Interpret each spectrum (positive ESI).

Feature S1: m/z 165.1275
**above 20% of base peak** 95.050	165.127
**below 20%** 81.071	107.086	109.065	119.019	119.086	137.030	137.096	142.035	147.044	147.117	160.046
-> Ion formula C11H17O+; adduct and structure open. Collision energy 27.5.
Annotated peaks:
165.127: precursor
147.117: C11H15+ (loss of H2O)
137.096: C9H13O+ (loss of C2H4)
119.086: C9H11+ (loss of C2H6O)
109.065: C7H9O+ (loss of C4H8)
107.086: C8H11+ (loss of C3H6O)
95.050: C6H7O+ (loss of C5H10)
81.071: C6H9+ (loss of C5H8O)

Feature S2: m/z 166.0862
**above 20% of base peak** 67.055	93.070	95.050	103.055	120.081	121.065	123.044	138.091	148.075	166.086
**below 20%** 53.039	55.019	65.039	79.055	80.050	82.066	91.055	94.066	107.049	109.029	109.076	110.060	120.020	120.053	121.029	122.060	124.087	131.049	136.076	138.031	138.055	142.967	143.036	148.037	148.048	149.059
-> Ion formula C9H12NO2+; adduct and structure open. Collision energy 27.5.
Annotated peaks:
166.086: precursor
149.059: C9H9O2+ (loss of NH3)
148.075: C9H10NO+ (loss of H2O)
138.091: C8H12NO+ (loss of CO)
138.055: C7H8NO2+ (loss of C2H4)
136.076: C8H10NO+ (loss of CH2O)
131.049: C9H7O+ (loss of H2O + NH3)
123.044: C7H7O2+ (loss of C2H5N)
122.060: C7H8NO+ (loss of C2H4O)
121.065: C8H9O+ (loss of CH3NO)
121.029: C7H5O2+ (loss of C2H7N)
120.081: C8H10N+ (loss of CH2O2)
110.060: C6H8NO+ (loss of C3H4O)
109.029: C6H5O2+ (loss of C3H7N)
107.049: C7H7O+ (loss of C2H5NO)
103.055: C8H7+ (loss of CH5NO2)
95.050: C6H7O+ (loss of C3H5NO)
94.066: C6H8N+ (loss of C3H4O2)
93.070: C7H9+ (loss of C2H3NO2)
91.055: C7H7+ (loss of C2H5NO2)
82.066: C5H8N+ (loss of C4H4O2)
80.050: C5H6N+ (loss of C4H6O2)
79.055: C6H7+ (loss of C3H5NO2)
67.055: C5H7+ (loss of C4H5NO2)
65.039: C5H5+ (loss of C4H7NO2)
55.019: C3H3O+ (loss of C6H9NO)
53.039: C4H5+ (loss of C5H7NO2)

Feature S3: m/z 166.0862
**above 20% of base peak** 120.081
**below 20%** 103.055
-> [M+H]+, C9H11NO2, NC(Cc1ccccc1)C(=O)O, Phenylalanine [level 2]. Compound class: Carboxylic acids and derivatives. Collision energy 27.5.
Annotated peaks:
120.081: C8H10N+ (loss of CH2O2)
103.055: C8H7+ (loss of CH5NO2)

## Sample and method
Species named by the depositors: Cucurbita moschata
Acquired on: Q Exactive
Data set: Reference metabolome of Cucurbita moschata, several tissues, redundant spectra removed
